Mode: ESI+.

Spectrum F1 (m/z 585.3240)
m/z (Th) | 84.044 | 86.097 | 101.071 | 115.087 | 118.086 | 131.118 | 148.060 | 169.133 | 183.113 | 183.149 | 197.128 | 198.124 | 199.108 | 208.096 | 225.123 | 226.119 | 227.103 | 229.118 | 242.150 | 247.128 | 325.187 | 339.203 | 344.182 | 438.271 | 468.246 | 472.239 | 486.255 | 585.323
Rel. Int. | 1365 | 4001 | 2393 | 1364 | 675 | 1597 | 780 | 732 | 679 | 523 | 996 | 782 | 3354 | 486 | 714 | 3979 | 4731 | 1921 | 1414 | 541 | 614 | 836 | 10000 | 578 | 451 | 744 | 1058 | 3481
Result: Likely formula C26H44N6O9 ([M+H]+, ion C26H45N6O9+). Elutes at 2.0 min.
Assigned peaks: 84.044 C4H6NO+; 86.097 C5H12N+; 101.071 C4H9N2O+; 115.087 C5H11N2O+; 118.086 C5H12NO2+; 131.118 C6H15N2O+; 148.060 C5H10NO4+; 169.133 C9H17N2O+; 183.113 C9H15N2O2+; 183.149 C10H19N2O+; 197.128 C10H17N2O2+; 198.124 C9H16N3O2+; 199.108 C9H15N2O3+; 225.123 C11H17N2O3+; 226.119 C10H16N3O3+; 227.103 C10H15N2O4+; 229.118 C10H17N2O4+; 242.150 C11H20N3O3+; 247.128 C10H19N2O5+; 339.203 C16H27N4O4+; 344.182 C15H26N3O6+; 468.246 C21H34N5O7+; 472.239 C20H34N5O8+; 486.255 C21H36N5O8+; 585.323 C26H45N6O9+ (precursor)

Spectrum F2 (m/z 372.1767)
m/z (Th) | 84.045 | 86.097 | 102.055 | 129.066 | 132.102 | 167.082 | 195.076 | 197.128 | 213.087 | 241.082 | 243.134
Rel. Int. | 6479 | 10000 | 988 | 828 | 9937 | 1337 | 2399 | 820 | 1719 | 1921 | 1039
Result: The ion is C16H26N3O7+. Class: Carboxylic acids and derivatives. Elutes at 2.0 min.
Ranked candidates for C16H27N3O8 [M+H-H2O]+: 10% Glu-Glu-Leu, CC(C)CC(NC(=O)C(CCC(=O)O)NC(=O)C(N)CCC(=O)O)C(=O)O; 4% Glu-Glu-Ile, CCC(C)C(NC(=O)C(CCC(=O)O)NC(=O)C(N)CCC(=O)O)C(=O)O; 86% other
Assigned peaks: 84.045 C4H6NO+; 86.097 C5H12N+; 102.055 C4H8NO2+; 129.066 C5H9N2O2+; 132.102 C6H14NO2+; 167.082 C8H11N2O2+; 195.076 C9H11N2O3+; 197.128 C10H17N2O2+; 213.087 C9H13N2O4+; 241.082 C10H13N2O5+; 243.134 C11H19N2O4+

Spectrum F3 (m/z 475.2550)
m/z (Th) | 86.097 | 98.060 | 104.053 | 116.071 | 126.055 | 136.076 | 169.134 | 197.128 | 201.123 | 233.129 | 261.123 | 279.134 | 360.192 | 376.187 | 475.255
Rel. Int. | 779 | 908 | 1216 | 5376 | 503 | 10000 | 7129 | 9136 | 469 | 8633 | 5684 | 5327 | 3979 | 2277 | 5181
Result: Likely formula C24H34N4O6 ([M+H]+, ion C24H35N4O6+). Elutes at 2.0 min.
Ranked candidates for C24H34N4O6 [M+H]+: 23% CC(C)C(N)C(=O)N1CCCC1C(=O)NC(Cc1ccc(O)cc1)C(=O)N1CCCC1C(=O)O (in silico); 77% other
Assigned peaks: 86.097 C5H12N+; 98.060 C5H8NO+; 116.071 C5H10NO2+; 126.055 C6H8NO2+; 136.076 C8H10NO+; 169.134 C9H17N2O+; 197.128 C10H17N2O2+; 201.123 C9H17N2O3+; 233.129 C13H17N2O2+; 261.123 C14H17N2O3+; 279.134 C14H19N2O4+; 360.192 C19H26N3O4+; 376.187 C19H26N3O5+; 475.255 C24H35N4O6+ (precursor)

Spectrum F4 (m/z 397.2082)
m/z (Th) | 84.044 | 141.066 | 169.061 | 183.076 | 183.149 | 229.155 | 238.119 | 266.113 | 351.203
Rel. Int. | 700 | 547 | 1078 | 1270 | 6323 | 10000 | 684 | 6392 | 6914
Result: Likely formula C18H28N4O6 ([M+H]+, ion C18H29N4O6+). Class: Polypeptides. Elutes at 2.0 min.
Ranked candidates for C18H28N4O6 [M+H]+: 18% CCC(C)C(NC(=O)C1CCCN1C(=O)CNC(=O)C1CCC(=O)N1)C(=O)O (in silico); 5% CC(C)CC(NC(=O)C1CCCN1C(=O)CNC(=O)C1CCC(=O)N1)C(=O)O (in silico); 77% other
Assigned peaks: 84.044 C4H6NO+; 141.066 C6H9N2O2+; 169.061 C7H9N2O3+; 183.076 C8H11N2O3+; 183.149 C10H19N2O+; 229.155 C11H21N2O3+; 238.119 C11H16N3O3+; 266.113 C12H16N3O4+; 351.203 C17H27N4O4+

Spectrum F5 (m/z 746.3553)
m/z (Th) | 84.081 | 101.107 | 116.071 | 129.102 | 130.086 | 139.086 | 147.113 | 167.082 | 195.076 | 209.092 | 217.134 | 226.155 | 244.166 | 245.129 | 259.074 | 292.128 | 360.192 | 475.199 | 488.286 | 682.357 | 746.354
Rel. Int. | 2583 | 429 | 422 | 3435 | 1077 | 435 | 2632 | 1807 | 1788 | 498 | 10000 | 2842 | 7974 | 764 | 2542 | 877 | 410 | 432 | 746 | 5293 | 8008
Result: Likely formula C35H51N7O9S ([M+H]+, ion C35H52N7O9S+). Elutes at 2.1 min.
Ranked candidates for C35H51N7O9S [M+H]+: 21% CS(=O)CCC(NC(=O)C1CCC(=O)N1)C(=O)N1CCCC1C(=O)NC(Cc1ccccc1)C(=O)N1CCCC1C(=O)NC(CCCCN)C(=O)O (in silico); 79% other
Assigned peaks: 84.081 C5H10N+; 101.107 C5H13N2+; 116.071 C5H10NO2+; 129.102 C6H13N2O+; 130.086 C6H12NO2+; 139.086 C7H11N2O+; 147.113 C6H15N2O2+; 167.082 C8H11N2O2+; 195.076 C9H11N2O3+; 209.092 C10H13N2O3+; 217.134 C13H17N2O+; 226.155 C11H20N3O2+; 244.166 C11H22N3O3+; 245.129 C14H17N2O2+; 259.074 C10H15N2O4S+; 475.199 C22H35O9S+; 682.357 C34H48N7O8+; 746.354 C35H52N7O9S+ (precursor)

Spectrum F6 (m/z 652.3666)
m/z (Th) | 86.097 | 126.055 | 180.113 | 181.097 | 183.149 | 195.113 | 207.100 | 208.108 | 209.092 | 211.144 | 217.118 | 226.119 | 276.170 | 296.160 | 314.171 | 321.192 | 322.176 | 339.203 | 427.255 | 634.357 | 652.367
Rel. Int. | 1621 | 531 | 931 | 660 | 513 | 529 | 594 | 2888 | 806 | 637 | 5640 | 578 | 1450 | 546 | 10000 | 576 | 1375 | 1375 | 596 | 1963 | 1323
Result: Likely formula C30H49N7O9 ([M+H]+, ion C30H50N7O9+). Elutes at 2.1 min.
Ranked candidates for C30H49N7O9 [M+H]+: 16% CC(C)CC(NC(=O)C1CCCN1C(=O)C(N)CCC(N)=O)C(=O)N1CCCC1C(=O)N1CCCC1C(=O)NC(C(=O)O)C(C)O (in silico); 84% other
Assigned peaks: 86.097 C5H12N+; 126.055 C6H8NO2+; 180.113 C9H14N3O+; 181.097 C9H13N2O2+; 183.149 C10H19N2O+; 195.113 C10H15N2O2+; 208.108 C10H14N3O2+; 209.092 C10H13N2O3+; 211.144 C11H19N2O2+; 217.118 C9H17N2O4+; 226.119 C10H16N3O3+; 276.170 C15H22N3O2+; 296.160 C14H22N3O4+; 314.171 C14H24N3O5+; 322.176 C16H24N3O4+; 339.203 C16H27N4O4+; 427.255 C20H35N4O6+; 634.357 C30H48N7O8+; 652.367 C30H50N7O9+ (precursor)

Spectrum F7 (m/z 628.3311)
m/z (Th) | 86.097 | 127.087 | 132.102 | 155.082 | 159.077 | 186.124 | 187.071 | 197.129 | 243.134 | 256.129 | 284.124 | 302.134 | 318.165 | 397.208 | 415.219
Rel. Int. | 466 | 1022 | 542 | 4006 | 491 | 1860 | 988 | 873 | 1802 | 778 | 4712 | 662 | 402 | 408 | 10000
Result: Likely formula C27H45N7O10 ([M+H]+, ion C27H46N7O10+). Elutes at 2.1 min.
Ranked candidates for C27H45N7O10 [M+H]+: 8% CCC(C)C(NC(=O)C(CCC(=O)O)NC(=O)CNC(=O)C1CCCN1C(=O)C(NC(=O)C(N)CC(N)=O)C(C)C)C(=O)O (in silico); 3% CC(C)CC(NC(=O)C(CCC(=O)O)NC(=O)CNC(=O)C1CCCN1C(=O)C(NC(=O)C(N)CC(N)=O)C(C)C)C(=O)O (in silico); 89% other
Assigned peaks: 86.097 C5H12N+; 127.087 C6H11N2O+; 132.102 C6H14NO2+; 155.082 C7H11N2O2+; 159.077 C6H11N2O3+; 186.124 C8H16N3O2+; 187.071 C7H11N2O4+; 197.129 C10H17N2O2+; 243.134 C11H19N2O4+; 256.129 C11H18N3O4+; 284.124 C12H18N3O5+; 302.134 C12H20N3O6+; 318.165 C13H24N3O6+; 415.219 C18H31N4O7+

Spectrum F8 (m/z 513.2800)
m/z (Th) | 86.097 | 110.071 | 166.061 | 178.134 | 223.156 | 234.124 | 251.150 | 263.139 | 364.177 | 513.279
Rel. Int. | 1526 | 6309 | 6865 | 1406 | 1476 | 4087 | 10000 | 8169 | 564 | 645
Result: Likely formula C26H36N6O5 ([M+H]+, ion C26H37N6O5+). Elutes at 2.1 min.
Ranked candidates for C26H36N6O5 [M+H]+: 34% Angiotensin I/II (5-8), CCC(C)C(N)C(=O)NC(Cc1cnc[nH]1)C(=O)N1CCCC1C(=O)NC(Cc1ccccc1)C(=O)O; 11% CC(C)CC(N)C(=O)NC(Cc1cnc[nH]1)C(=O)N1CCCC1C(=O)NC(Cc1ccccc1)C(=O)O (in silico); 55% other
Assigned peaks: 86.097 C5H12N+; 110.071 C5H8N3+; 166.061 C7H8N3O2+; 178.134 C10H16N3+; 223.156 C11H19N4O+; 234.124 C12H16N3O2+; 251.150 C12H19N4O2+; 263.139 C14H19N2O3+; 364.177 C20H22N5O2+; 513.279 C26H37N6O5+ (precursor)

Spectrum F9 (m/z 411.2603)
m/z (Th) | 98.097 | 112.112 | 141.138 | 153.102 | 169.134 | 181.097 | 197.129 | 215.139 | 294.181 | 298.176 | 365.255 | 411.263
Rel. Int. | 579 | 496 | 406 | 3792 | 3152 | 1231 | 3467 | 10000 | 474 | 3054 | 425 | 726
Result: Likely formula C20H34N4O5 ([M+H]+, ion C20H35N4O5+). Elutes at 2.1 min.
Assigned peaks: 98.097 C6H12N+; 112.112 C7H14N+; 141.138 C8H17N2+; 153.102 C8H13N2O+; 169.134 C9H17N2O+; 181.097 C9H13N2O2+; 197.129 C10H17N2O2+; 215.139 C10H19N2O3+; 294.181 C15H24N3O3+; 298.176 C14H24N3O4+; 365.255 C19H33N4O3+; 411.263 C20H35N4O5+ (precursor)

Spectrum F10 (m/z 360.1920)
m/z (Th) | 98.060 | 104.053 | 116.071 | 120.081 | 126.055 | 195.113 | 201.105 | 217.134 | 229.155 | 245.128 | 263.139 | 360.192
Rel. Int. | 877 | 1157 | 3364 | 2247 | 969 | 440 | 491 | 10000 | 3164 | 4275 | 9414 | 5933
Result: The ion is C19H26N3O4+. Class: Polypeptides. Possibly formed in the source. Elutes at 2.1 min.
Assigned peaks: 98.060 C5H8NO+; 116.071 C5H10NO2+; 120.081 C8H10N+; 126.055 C6H8NO2+; 195.113 C10H15N2O2+; 217.134 C13H17N2O+; 229.155 C11H21N2O3+; 245.128 C14H17N2O2+; 263.139 C14H19N2O3+; 360.192 C19H26N3O4+ (precursor)

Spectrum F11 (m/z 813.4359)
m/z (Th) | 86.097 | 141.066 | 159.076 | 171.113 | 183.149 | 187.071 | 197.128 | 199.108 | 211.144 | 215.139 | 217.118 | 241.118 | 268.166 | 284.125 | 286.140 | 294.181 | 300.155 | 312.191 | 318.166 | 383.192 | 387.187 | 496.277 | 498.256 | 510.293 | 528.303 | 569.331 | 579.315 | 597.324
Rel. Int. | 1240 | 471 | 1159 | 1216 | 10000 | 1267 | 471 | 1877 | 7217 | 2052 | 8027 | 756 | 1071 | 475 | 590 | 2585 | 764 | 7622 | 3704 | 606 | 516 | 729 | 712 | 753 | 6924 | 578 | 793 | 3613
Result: Likely formula C36H60N8O13 ([M+H]+, ion C36H61N8O13+). Elutes at 2.1 min.
Assigned peaks: 86.097 C5H12N+; 141.066 C6H9N2O2+; 159.076 C6H11N2O3+; 171.113 C8H15N2O2+; 183.149 C10H19N2O+; 187.071 C7H11N2O4+; 197.128 C10H17N2O2+; 199.108 C9H15N2O3+; 211.144 C11H19N2O2+; 215.139 C10H19N2O3+; 217.118 C9H17N2O4+; 241.118 C11H17N2O4+; 268.166 C13H22N3O3+; 284.125 C12H18N3O5+; 286.140 C12H20N3O5+; 294.181 C15H24N3O3+; 300.155 C13H22N3O5+; 312.191 C15H26N3O4+; 318.166 C13H24N3O6+; 510.293 C24H40N5O7+

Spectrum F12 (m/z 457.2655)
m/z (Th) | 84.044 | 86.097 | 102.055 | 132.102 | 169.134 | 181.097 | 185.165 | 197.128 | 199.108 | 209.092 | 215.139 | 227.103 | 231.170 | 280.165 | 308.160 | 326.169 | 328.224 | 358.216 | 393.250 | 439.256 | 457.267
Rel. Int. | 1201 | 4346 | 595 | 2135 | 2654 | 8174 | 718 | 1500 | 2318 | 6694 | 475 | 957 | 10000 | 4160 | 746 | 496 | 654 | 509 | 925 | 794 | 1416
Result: Likely formula C21H36N4O7 ([M+H]+, ion C21H37N4O7+). Elutes at 2.1 min.
Ranked candidates for C21H36N4O7 [M+H]+: 6% CC(C)CC(NC(=O)C(NC(=O)C1CCCN1C(=O)C(N)CCC(=O)O)C(C)C)C(=O)O (in silico); 5% CCC(C)C(NC(=O)C(NC(=O)C1CCCN1C(=O)C(N)CCC(=O)O)C(C)C)C(=O)O (in silico); 89% other
Assigned peaks: 84.044 C4H6NO+; 86.097 C5H12N+; 102.055 C4H8NO2+; 132.102 C6H14NO2+; 169.134 C9H17N2O+; 181.097 C9H13N2O2+; 185.165 C10H21N2O+; 197.128 C10H17N2O2+; 199.108 C9H15N2O3+; 209.092 C10H13N2O3+; 215.139 C10H19N2O3+; 227.103 C10H15N2O4+; 231.170 C11H23N2O3+; 280.165 C14H22N3O3+; 328.224 C16H30N3O4+; 393.250 C20H33N4O4+; 439.256 C21H35N4O6+; 457.267 C21H37N4O7+ (precursor)

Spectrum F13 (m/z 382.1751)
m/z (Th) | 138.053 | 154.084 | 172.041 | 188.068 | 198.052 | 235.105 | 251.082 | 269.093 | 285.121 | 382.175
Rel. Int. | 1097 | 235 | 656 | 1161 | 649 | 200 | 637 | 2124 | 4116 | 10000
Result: No annotation. Elutes at 2.1 min.

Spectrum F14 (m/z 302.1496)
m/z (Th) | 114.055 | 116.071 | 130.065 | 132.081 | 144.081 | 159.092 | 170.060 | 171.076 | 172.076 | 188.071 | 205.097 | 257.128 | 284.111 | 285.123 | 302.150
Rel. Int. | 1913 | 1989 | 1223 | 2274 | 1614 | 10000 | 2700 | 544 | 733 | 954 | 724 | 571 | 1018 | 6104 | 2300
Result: [M+H]+ of C16H19N3O3. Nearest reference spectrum trp-pro, NC(Cc1c[nH]c2ccccc12)C(=O)N1CCCC1C(=O)O; the fit is partial, so an isomer is as likely. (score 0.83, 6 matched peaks). Elutes at 2.2 min.
Assigned peaks: 132.081 C9H10N+; 144.081 C10H10N+; 159.092 C10H11N2+; 170.060 C11H8NO+; 257.128 C15H17N2O2+; 285.123 C16H17N2O3+; 302.150 C16H20N3O3+ (precursor)

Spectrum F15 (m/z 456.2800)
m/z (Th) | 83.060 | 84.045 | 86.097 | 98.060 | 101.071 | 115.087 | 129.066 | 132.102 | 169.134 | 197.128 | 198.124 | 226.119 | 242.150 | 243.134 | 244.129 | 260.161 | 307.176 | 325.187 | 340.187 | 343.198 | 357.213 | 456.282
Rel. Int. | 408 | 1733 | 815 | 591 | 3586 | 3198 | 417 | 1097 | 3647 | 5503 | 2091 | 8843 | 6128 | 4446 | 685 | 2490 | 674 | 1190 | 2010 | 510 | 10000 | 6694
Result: Likely formula C21H37N5O6 ([M+H]+, ion C21H38N5O6+). Elutes at 2.2 min.
Ranked candidates for C21H37N5O6 [M+H]+: 15% CC(C)CC(NC(=O)C(CCC(N)=O)NC(=O)C1CCCN1C(=O)C(N)C(C)C)C(=O)O (in silico); 5% CCC(C)C(NC(=O)C(CCC(N)=O)NC(=O)C1CCCN1C(=O)C(N)C(C)C)C(=O)O (in silico); 80% other
Assigned peaks: 83.060 C4H7N2+; 84.045 C4H6NO+; 86.097 C5H12N+; 98.060 C5H8NO+; 101.071 C4H9N2O+; 115.087 C5H11N2O+; 129.066 C5H9N2O2+; 132.102 C6H14NO2+; 169.134 C9H17N2O+; 197.128 C10H17N2O2+; 198.124 C9H16N3O2+; 226.119 C10H16N3O3+; 242.150 C11H20N3O3+; 243.134 C11H19N2O4+; 244.129 C10H18N3O4+; 260.161 C11H22N3O4+; 325.187 C15H25N4O4+; 340.187 C16H26N3O5+; 343.198 C15H27N4O5+; 357.213 C16H29N4O5+; 456.282 C21H38N5O6+ (precursor)

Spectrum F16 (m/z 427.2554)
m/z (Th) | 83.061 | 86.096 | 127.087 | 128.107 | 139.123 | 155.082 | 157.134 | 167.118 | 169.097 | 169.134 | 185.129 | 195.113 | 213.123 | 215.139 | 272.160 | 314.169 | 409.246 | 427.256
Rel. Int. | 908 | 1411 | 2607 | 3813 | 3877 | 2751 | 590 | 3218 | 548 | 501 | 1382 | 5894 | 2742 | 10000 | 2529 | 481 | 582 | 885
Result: The ion is C20H35N4O6+. Elutes at 2.2 min.
Assigned peaks: 83.061 C4H7N2+; 86.096 C5H12N+; 127.087 C6H11N2O+; 128.107 C7H14NO+; 139.123 C8H15N2+; 155.082 C7H11N2O2+; 157.134 C8H17N2O+; 167.118 C9H15N2O+; 169.097 C8H13N2O2+; 169.134 C9H17N2O+; 185.129 C9H17N2O2+; 195.113 C10H15N2O2+; 213.123 C10H17N2O3+; 215.139 C10H19N2O3+; 272.160 C12H22N3O4+; 409.246 C20H33N4O5+; 427.256 C20H35N4O6+ (precursor)

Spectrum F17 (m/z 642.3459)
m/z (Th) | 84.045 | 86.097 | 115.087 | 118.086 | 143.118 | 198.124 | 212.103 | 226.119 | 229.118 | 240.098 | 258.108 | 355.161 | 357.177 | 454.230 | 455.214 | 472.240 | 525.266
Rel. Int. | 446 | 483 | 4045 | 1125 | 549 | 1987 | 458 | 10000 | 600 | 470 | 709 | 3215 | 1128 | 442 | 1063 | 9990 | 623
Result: Likely formula C28H47N7O10 ([M+H]+, ion C28H48N7O10+). Elutes at 2.2 min.
Ranked candidates for C28H47N7O10 [M+H]+: 10% CCC(C)C(NC(=O)CN)C(=O)N1CCCC1C(=O)NC(CCC(N)=O)C(=O)NC(CCC(=O)O)C(=O)NC(C(=O)O)C(C)C (in silico); 90% other
Assigned peaks: 84.045 C4H6NO+; 86.097 C5H12N+; 115.087 C5H11N2O+; 118.086 C5H12NO2+; 143.118 C7H15N2O+; 198.124 C9H16N3O2+; 212.103 C9H14N3O3+; 226.119 C10H16N3O3+; 229.118 C10H17N2O4+; 240.098 C10H14N3O4+; 258.108 C10H16N3O5+; 355.161 C15H23N4O6+; 454.230 C20H32N5O7+; 455.214 C20H31N4O8+; 472.240 C20H34N5O8+; 525.266 C23H37N6O8+

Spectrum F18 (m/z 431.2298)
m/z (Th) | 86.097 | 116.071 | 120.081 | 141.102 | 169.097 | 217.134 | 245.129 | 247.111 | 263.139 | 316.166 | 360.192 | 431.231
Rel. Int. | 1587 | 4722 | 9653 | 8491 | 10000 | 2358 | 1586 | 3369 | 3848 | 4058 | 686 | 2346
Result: Likely formula C22H30N4O5 ([M+H]+, ion C22H31N4O5+). Elutes at 2.2 min.
Ranked candidates for C22H30N4O5 [M+H]+: 22% CC(N)C(=O)N1CCCC1C(=O)NC(Cc1ccccc1)C(=O)N1CCCC1C(=O)O (in silico); 78% other
Assigned peaks: 86.097 C5H12N+; 116.071 C5H10NO2+; 120.081 C8H10N+; 141.102 C7H13N2O+; 169.097 C8H13N2O2+; 217.134 C13H17N2O+; 245.129 C14H17N2O2+; 263.139 C14H19N2O3+; 316.166 C17H22N3O3+; 360.192 C19H26N3O4+; 431.231 C22H31N4O5+ (precursor)

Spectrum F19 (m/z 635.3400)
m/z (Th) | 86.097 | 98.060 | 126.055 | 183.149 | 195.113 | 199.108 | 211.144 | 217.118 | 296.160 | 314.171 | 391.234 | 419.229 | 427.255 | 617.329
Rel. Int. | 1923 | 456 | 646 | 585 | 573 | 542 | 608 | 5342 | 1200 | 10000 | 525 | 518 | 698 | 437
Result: Likely formula C30H46N6O9 ([M+H]+, ion C30H47N6O9+). Elutes at 2.2 min.
Ranked candidates for C30H46N6O9 [M+H]+: 13% CC(C)CC(NC(=O)C1CCCN1C(=O)C1CCC(=O)N1)C(=O)N1CCCC1C(=O)N1CCCC1C(=O)NC(C(=O)O)C(C)O (in silico); 3% CCC(C)C(NC(=O)C1CCCN1C(=O)C1CCC(=O)N1)C(=O)N1CCCC1C(=O)N1CCCC1C(=O)NC(C(=O)O)C(C)O (in silico); 84% other
Assigned peaks: 86.097 C5H12N+; 98.060 C5H8NO+; 126.055 C6H8NO2+; 183.149 C10H19N2O+; 195.113 C10H15N2O2+; 199.108 C9H15N2O3+; 211.144 C11H19N2O2+; 217.118 C9H17N2O4+; 296.160 C14H22N3O4+; 314.171 C14H24N3O5+; 427.255 C20H35N4O6+; 617.329 C30H45N6O8+

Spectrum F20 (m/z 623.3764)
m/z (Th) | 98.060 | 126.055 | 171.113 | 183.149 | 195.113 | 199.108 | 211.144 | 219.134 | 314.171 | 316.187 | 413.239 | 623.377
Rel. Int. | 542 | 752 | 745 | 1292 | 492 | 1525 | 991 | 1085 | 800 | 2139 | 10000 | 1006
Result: Likely formula C30H50N6O8 ([M+H]+, ion C30H51N6O8+). Elutes at 2.2 min.
Ranked candidates for C30H50N6O8 [M+H]+: 18% CCC(C)C(NC(=O)C1CCCN1)C(=O)N1CCCC1C(=O)N1CCCC1C(=O)NC(C(=O)NC(C(=O)O)C(C)C)C(C)O (in silico); 82% other
Assigned peaks: 98.060 C5H8NO+; 126.055 C6H8NO2+; 171.113 C8H15N2O2+; 183.149 C10H19N2O+; 195.113 C10H15N2O2+; 199.108 C9H15N2O3+; 211.144 C11H19N2O2+; 219.134 C9H19N2O4+; 314.171 C14H24N3O5+; 316.187 C14H26N3O5+; 413.239 C19H33N4O6+; 623.377 C30H51N6O8+ (precursor)

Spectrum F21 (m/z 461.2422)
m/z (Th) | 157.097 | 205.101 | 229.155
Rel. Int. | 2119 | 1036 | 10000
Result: The ion is C20H37N4O6S+. Class: Carboxylic acids and derivatives. Elutes at 2.2 min.
Assigned peaks: 157.097 C7H13N2O2+; 229.155 C11H21N2O3+

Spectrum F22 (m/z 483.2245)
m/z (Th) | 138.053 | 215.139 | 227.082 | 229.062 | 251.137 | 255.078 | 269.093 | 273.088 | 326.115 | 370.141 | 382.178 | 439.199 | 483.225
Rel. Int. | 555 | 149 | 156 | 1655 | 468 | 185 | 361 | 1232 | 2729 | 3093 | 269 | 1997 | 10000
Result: Likely formula C20H36N4O6S ([M+Na]+, ion C20H36N4NaO6S+). Class: Carboxylic acids and derivatives. Elutes at 2.3 min.
Ranked candidates for C20H36N4O6S [M+Na]+: 6% CSCCC(NC(=O)C(N)C(C)O)C(=O)N1CCCC1C(=O)NC(CC(C)C)C(=O)O (in silico); 5% CCC(C)C(NC(=O)C1CCCN1C(=O)C(CCSC)NC(=O)C(N)C(C)O)C(=O)O (in silico); 89% other
Assigned peaks: 138.053 C5H9NNaO2+; 215.139 C10H19N2O3+; 251.137 C11H20N2NaO3+; 269.093 C10H18N2NaO3S+; 273.088 C9H18N2NaO4S+; 326.115 C12H21N3NaO4S+; 370.141 C14H25N3NaO5S+; 382.178 C16H29N3NaO4S+; 439.199 C18H32N4NaO5S+; 483.225 C20H36N4NaO6S+ (precursor)

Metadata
Listed for the study as a whole: Pseudomonas, Bacillus
Acquired on: Q Exactive
Run details: medium: LB; time: 96 hours
Title: Pseud Bac timecourse
